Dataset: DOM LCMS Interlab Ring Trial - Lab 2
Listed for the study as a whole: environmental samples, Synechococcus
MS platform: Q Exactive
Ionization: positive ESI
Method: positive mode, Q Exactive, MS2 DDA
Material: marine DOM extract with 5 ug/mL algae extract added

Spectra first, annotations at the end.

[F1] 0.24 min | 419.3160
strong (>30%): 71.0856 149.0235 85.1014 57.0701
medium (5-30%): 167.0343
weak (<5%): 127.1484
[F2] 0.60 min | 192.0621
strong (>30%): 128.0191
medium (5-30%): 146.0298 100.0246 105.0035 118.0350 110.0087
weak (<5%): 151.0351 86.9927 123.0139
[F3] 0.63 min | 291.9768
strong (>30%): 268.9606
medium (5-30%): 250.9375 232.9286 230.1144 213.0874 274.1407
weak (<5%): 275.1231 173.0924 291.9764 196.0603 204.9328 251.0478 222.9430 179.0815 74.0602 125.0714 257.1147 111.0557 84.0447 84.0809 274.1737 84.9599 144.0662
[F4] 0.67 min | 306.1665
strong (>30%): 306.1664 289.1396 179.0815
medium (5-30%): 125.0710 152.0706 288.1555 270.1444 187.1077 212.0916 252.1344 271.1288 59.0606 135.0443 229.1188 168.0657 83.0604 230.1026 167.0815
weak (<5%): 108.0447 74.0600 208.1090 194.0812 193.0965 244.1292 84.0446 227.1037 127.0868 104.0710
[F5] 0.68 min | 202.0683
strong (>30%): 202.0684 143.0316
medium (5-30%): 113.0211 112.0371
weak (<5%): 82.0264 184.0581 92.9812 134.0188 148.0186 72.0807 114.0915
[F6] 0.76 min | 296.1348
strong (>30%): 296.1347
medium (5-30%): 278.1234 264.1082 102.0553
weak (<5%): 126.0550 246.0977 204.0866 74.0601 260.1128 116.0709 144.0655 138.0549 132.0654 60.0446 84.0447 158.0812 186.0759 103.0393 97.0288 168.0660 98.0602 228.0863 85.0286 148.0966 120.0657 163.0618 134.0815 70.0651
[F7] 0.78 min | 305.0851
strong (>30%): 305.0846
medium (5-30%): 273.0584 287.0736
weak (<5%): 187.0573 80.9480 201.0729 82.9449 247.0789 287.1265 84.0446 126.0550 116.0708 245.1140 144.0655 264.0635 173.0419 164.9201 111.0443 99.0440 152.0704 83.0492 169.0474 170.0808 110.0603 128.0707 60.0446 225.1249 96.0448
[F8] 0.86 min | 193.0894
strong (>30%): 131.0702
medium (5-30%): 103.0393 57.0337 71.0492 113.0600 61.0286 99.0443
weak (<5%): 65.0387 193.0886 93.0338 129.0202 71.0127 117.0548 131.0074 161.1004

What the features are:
F1 (419.3160): Composition C26H43O4+; not identified further. Likely class: Benzene and substituted derivatives.
Peak formulas, by exact mass: 167.0343 C8H7O4+ | 149.0235 C8H5O3+ | 127.1484 C9H19+ | 85.1014 C6H13+ | 71.0856 C5H11+ | 57.0701 C4H9+
F2 (192.0621): Unassigned.
F3 (291.9768): No annotation.
F4 (306.1665): C12H24N3O6+; most likely C12H23N3O6 as [M+H]+. No structure assigned.
Peak formulas, by exact mass: 306.1664 precursor | 289.1396 C12H21N2O6+ (NH3 lost) | 288.1555 C12H22N3O5+ (H2O lost) | 271.1288 C12H19N2O5+ (H2O + NH3 lost) | 270.1444 C12H20N3O4+ (2 H2O lost) | 252.1344 C12H18N3O3+ (3 H2O lost) | 244.1292 C10H18N3O4+ (C2H6O2 lost) | 230.1026 C10H16NO5+ (C2H8N2O lost) | 229.1188 C10H17N2O4+ (C2H7NO2 lost) | 227.1037 C10H15N2O4+ (C2H9NO2 lost) | 212.0916 C10H14NO4+ (C2H10N2O2 lost) | 208.1090 C10H14N3O2+ (C2H10O4 lost) | 194.0812 C10H12NO3+ (C2H12N2O3 lost) | 193.0965 C10H13N2O2+ (C2H11NO4 lost) | 187.1077 C8H15N2O3+ (C4H9NO3 lost) | 179.0815 C9H11N2O2+ (C3H13NO4 lost) | 168.0657 C8H10NO3+ (C4H14N2O3 lost) | 167.0815 C8H11N2O2+ (C4H13NO4 lost) | 152.0706 C8H10NO2+ (C4H14N2O4 lost) | 135.0443 C8H7O2+ (C4H17N3O4 lost) | 127.0868 C6H11N2O+ (C6H13NO5 lost) | 125.0710 C6H9N2O+ (C6H15NO5 lost) | 108.0447 C6H6NO+ (C6H18N2O5 lost) | 104.0710 C4H10NO2+ | 84.0446 C4H6NO+ | 83.0604 C4H7N2+ | 74.0600 C3H8NO+ | 59.0606 C2H7N2+
F5 (202.0683): C6H13NNaO5+; most likely C6H13NO5 as [M+Na]+. No structure assigned. Likely class: Organooxygen compounds.
Peak formulas, by exact mass: 202.0684 precursor | 143.0316 C4H8NaO4+ (C2H5NO lost) | 113.0211 C3H6NaO3+ (C3H7NO2 lost) | 112.0371 C3H7NNaO2+ (C3H6O3 lost) | 82.0264 C2H5NNaO+ (C4H8O4 lost)
Chance of each structure for C6H13NO5 [M+Na]+: Glucosamine, NC1C(O)OC(CO)C(O)C1O (30%) | 2-amino-3,4,5,6-tetrahydroxyhexanal, NC(C=O)C(O)C(O)C(O)CO (10%) | 6-iminohexane-1,2,3,4,5-pentol, N=CC(O)C(O)C(O)C(O)CO (3%) | other (57%)
F6 (296.1348): C11H22NO8+; most likely C11H21NO8 as [M+H]+. No structure assigned.
Peak formulas, by exact mass: 296.1347 precursor | 278.1234 C11H20NO7+ (H2O lost) | 264.1082 C10H18NO7+ (CH4O lost) | 260.1128 C11H18NO6+ (2 H2O lost) | 246.0977 C10H16NO6+ (CH6O2 lost) | 228.0863 C10H14NO5+ (CH8O3 lost) | 204.0866 C8H14NO5+ (C3H8O3 lost) | 186.0759 C8H12NO4+ (C3H10O4 lost) | 168.0660 C8H10NO3+ (C3H12O5 lost) | 158.0812 C7H12NO3+ (C4H10O5 lost) | 148.0966 C6H14NO3+ (C5H8O5 lost) | 144.0655 C6H10NO3+ (C5H12O5 lost) | 138.0549 C7H8NO2+ (C4H14O6 lost) | 134.0815 C5H12NO3+ (C6H10O5 lost) | 132.0654 C5H10NO3+ (C6H12O5 lost) | 126.0550 C6H8NO2+ (C5H14O6 lost) | 120.0657 C4H10NO3+ (C7H12O5 lost) | 116.0709 C5H10NO2+ (C6H12O6 lost) | 103.0393 C4H7O3+ (C7H15NO5 lost) | 102.0553 C4H8NO2+ (C7H14O6 lost) | 98.0602 C5H8NO+ (C6H14O7 lost) | 97.0288 C5H5O2+ (C6H17NO6 lost) | 85.0286 C4H5O2+ | 84.0447 C4H6NO+ | 74.0601 C3H8NO+ | 70.0651 C4H8N+ | 60.0446 C2H6NO+
F7 (305.0851): C10H18NaO9+; most likely C10H18O9 as [M+Na]+. No structure assigned.
Peak formulas, by exact mass: 305.0846 precursor | 287.0736 C10H16NaO8+ (H2O lost) | 273.0584 C9H14NaO8+ (CH4O lost) | 247.0789 C8H16NaO7+ (C2H2O2 lost) | 201.0729 C7H14NaO5+ (C3H4O4 lost) | 187.0573 C6H12NaO5+ (C4H6O4 lost) | 173.0419 C5H10NaO5+ (C5H8O4 lost) | 169.0474 C6H10NaO4+ (C4H8O5 lost) | 111.0443 C6H7O2+ (C4H11NaO7 lost) | 99.0440 C5H7O2+ | 83.0492 C5H7O+
F8 (193.0894): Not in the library, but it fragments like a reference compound (C[S+](C)CCC(O)CC(=O)[O-]) offset by +14.0157 = +CH2. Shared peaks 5, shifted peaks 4. So [M+H]+ of C8H16O3S. The formula is firmer than the structure.
Peak formulas, by exact mass: 193.0886 precursor | 131.0702 C6H11O3+ (C2H6S lost) | 117.0548 C5H9O3+ (C3H8S lost) | 113.0600 C6H9O2+ (C2H8OS lost) | 103.0393 C4H7O3+ (C4H10S lost) | 99.0443 C5H7O2+ (C3H10OS lost) | 71.0492 C4H7O+ (C4H10O2S lost) | 71.0127 C3H3O2+ (C5H14OS lost) | 61.0286 C2H5O2+ (C6H12OS lost) | 57.0337 C3H5O+ (C5H12O2S lost)
